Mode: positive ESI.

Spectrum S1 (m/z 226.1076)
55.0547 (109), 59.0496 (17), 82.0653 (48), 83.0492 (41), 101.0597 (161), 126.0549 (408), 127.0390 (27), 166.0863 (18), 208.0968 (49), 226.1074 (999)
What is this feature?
C11H16NO4+; most likely C11H15NO4 as [M+H]+. No structure assigned. Confidence 0.95. tR 42 s.
Structure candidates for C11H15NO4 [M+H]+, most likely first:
5-(3-hydroxy-2-methyl-4-oxo-1-pyridinyl)pentanoic acid, Cc1c(O)c(=O)ccn1CCCCC(=O)O: 0.17
Cc1cc(O)cc(=O)n1CCCCC(=O)O (in silico): 0.06
none of these: 0.77

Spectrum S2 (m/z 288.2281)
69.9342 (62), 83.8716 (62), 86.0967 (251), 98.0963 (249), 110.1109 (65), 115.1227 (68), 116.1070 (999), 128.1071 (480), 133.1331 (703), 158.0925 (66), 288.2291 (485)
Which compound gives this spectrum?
C14H30N3O3+; most likely C14H29N3O3 as [M+H]+. No structure assigned. Class: Carboxylic acids and derivatives. Confidence 0.95. tR 39 s.

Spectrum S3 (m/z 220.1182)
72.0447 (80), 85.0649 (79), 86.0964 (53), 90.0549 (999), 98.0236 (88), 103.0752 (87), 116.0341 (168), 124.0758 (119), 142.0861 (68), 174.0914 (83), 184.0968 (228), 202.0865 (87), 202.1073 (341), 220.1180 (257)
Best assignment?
[M+H]+ of pantothenic acid (C9H17NO5); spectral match. CC(C)(CO)C(O)C(O)=NCCC(=O)O. Compound class: Organic oxygen compounds > Organooxygen compounds. tR 32 s.

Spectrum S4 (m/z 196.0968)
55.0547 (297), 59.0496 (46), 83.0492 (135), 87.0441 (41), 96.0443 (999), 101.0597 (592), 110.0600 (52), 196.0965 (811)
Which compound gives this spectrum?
The ion is C10H14NO3+. Confidence 0.99. tR 23 s.

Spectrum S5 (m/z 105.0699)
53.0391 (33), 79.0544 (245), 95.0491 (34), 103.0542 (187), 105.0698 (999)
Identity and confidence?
The ion is C8H9+. Confidence 1.00. tR 38 s.

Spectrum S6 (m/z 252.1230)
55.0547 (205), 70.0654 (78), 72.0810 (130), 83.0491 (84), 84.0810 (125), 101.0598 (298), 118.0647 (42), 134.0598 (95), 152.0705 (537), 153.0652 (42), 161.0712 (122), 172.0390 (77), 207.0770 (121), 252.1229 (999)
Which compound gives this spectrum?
The ion is C13H18NO4+. Confidence 0.99. tR 25 s.

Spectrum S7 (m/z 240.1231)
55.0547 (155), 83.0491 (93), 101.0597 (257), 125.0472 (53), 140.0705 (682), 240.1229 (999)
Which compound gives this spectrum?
The ion is C12H18NO4+. Confidence 0.99. tR 69 s.

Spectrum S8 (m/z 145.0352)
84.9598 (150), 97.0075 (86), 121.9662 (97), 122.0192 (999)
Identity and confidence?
Unassigned. tR 63 s.

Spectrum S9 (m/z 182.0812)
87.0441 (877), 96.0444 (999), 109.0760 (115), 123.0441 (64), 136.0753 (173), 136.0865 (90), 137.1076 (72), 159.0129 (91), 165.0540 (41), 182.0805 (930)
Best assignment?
The ion is C9H12NO3+. Confidence 1.00. tR 19 s.

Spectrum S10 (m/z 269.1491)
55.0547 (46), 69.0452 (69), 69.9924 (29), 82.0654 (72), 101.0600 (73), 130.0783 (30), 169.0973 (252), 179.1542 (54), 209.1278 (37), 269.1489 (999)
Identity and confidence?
Best ion formula, uncertain: C13H21N2O4+. Another ion of the same compound would help confirm this. Confidence 0.73. tR 35 s.

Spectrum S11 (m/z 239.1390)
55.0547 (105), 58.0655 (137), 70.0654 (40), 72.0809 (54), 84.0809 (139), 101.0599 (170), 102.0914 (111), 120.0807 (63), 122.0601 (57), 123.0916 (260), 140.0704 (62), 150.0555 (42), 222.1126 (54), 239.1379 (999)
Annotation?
The ion is C12H19N2O3+. Confidence 0.98. tR 31 s.

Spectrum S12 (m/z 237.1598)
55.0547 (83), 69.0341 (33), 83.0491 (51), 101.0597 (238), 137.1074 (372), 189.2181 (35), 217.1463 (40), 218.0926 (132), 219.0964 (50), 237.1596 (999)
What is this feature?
The ion is C13H21N2O2+. Confidence 0.98. tR 53 s.

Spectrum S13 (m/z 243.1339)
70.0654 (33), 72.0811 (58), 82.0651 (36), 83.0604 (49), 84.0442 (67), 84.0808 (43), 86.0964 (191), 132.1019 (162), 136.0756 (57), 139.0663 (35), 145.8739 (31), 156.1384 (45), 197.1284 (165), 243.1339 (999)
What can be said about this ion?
The ion is C11H19N2O4+. Class: Carboxylic acids and derivatives. Confidence 1.00. tR 37 s.

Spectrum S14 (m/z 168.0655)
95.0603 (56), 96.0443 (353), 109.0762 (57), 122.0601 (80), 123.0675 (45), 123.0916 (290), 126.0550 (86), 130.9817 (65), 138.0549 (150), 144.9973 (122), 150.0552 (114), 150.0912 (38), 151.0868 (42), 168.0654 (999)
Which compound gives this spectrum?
The ion is C8H10NO3+. Confidence 0.98. tR 21 s.

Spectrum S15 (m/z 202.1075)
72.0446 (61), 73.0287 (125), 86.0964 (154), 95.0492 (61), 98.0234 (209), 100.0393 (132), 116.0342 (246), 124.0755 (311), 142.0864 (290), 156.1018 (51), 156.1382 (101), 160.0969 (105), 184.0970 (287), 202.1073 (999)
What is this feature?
The ion is C9H16NO4+. Class: Organooxygen compounds. Confidence 1.00. tR 32 s.

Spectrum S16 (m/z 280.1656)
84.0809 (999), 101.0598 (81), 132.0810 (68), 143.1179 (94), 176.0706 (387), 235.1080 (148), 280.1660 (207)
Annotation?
The ion is C14H22N3O3+. Confidence 0.98. tR 30 s.

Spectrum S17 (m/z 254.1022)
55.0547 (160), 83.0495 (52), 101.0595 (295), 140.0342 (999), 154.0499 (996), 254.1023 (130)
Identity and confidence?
The ion is C12H16NO5+. Class: Pyridines and derivatives. Confidence 0.99. tR 64 s.

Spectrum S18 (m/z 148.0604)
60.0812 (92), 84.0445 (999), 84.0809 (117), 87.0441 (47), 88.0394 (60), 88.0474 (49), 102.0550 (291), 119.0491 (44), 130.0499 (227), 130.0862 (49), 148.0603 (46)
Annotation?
Neutral formula C5H9NO4 ([M+H]+); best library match glutamic acid, SMILES C(N)(CCC(=O)O)C(=O)O. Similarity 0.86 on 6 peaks. tR 19 s.

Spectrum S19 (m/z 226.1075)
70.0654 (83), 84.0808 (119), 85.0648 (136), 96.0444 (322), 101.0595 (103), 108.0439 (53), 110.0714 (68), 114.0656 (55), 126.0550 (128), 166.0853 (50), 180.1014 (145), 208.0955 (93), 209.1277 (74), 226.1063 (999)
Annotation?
The ion is C11H16NO4+. Confidence 0.96. tR 20 s.

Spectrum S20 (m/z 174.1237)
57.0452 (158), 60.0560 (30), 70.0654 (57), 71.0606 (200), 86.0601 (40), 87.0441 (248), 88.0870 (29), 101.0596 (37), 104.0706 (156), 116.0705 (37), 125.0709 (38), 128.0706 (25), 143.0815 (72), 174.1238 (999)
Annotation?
C7H16N3O2+; most likely C7H15N3O2 as [M+H]+. No structure assigned. Class: Carboxylic acids and derivatives. Confidence 0.93. tR 23 s.
Structure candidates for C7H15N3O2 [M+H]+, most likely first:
CN=C(NC)NCCCC(=O)O (in silico): 0.21
none of these: 0.79

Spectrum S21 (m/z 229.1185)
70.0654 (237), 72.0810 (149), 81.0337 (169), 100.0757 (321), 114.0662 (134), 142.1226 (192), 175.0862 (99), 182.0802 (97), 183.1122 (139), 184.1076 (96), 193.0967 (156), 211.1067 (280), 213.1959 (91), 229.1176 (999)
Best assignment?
The ion is C10H17N2O4+. Confidence 0.99. tR 22 s.

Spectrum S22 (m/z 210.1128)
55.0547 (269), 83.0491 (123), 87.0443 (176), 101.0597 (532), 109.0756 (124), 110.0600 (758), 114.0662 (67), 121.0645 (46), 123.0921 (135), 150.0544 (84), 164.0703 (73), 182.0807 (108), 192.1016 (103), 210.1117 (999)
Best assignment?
The ion is C11H16NO3+. Confidence 0.99. tR 27 s.
Structure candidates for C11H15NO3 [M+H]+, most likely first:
5-(4-methyl-2-oxo-1-pyridinyl)pentanoic acid, Cc1ccn(CCCCC(=O)O)c(=O)c1: 0.06
5-(3-methyl-2-oxo-1-pyridinyl)pentanoic acid, Cc1cccn(CCCCC(=O)O)c1=O: 0.04
none of these: 0.90

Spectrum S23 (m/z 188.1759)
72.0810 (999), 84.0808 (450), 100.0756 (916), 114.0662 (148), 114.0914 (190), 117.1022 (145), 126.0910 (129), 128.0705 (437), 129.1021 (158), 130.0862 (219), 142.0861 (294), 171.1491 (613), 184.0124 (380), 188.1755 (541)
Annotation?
Putatively N1-Acetylspermidine (C9H21N3O, [M+H]+): CC(=O)NCCCNCCCCN. Class: Organic acids and derivatives / Carboximidic acids and derivatives. tR 17 s.

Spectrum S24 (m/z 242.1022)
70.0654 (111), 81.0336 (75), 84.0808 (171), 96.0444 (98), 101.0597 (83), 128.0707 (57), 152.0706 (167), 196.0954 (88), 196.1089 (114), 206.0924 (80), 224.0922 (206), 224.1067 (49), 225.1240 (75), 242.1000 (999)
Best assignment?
Not annotated. tR 22 s.

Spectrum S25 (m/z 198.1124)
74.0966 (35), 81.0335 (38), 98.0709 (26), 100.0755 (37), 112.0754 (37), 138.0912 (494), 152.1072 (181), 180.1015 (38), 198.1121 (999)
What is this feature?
The ion is C10H16NO3+. Confidence 1.00. tR 36 s.

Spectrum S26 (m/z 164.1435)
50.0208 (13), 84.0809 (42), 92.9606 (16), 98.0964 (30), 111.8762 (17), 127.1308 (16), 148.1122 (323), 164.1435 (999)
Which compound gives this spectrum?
C11H18N+; most likely C11H17N as [M+H]+. No structure assigned. Confidence 0.93. tR 40 s.

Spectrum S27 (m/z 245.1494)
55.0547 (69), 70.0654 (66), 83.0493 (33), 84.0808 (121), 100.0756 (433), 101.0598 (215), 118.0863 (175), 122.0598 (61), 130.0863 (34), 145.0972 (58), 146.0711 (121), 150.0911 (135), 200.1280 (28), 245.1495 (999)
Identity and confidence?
The ion is C11H21N2O4+. Class: Carboxylic acids and derivatives. Confidence 1.00. tR 26 s.

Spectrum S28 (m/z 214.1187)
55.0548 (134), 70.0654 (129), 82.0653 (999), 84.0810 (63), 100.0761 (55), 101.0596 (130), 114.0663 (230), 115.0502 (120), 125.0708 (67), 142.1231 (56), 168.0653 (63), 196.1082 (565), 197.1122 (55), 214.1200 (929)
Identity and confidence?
The ion is C9H16N3O3+. Confidence 0.99. tR 22 s.

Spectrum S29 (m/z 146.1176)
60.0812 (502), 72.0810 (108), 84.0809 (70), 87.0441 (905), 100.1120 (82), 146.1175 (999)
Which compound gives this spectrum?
The ion is C7H16NO2+. Confidence 1.00. tR 18 s.

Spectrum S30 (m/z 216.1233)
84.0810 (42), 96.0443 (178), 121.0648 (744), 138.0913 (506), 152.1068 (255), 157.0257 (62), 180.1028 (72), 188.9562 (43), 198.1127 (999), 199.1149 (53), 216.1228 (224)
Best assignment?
C10H18NO4+; most likely C10H17NO4 as [M+H]+. No structure assigned. Confidence 0.94. tR 37 s.

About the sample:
Source: Rattus
MS platform: Q Exactive
Preparation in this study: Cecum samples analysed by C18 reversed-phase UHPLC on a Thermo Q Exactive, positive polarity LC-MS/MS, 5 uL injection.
Material: cecum
Method: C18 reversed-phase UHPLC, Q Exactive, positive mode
Dataset: SEED - Rat Cecum
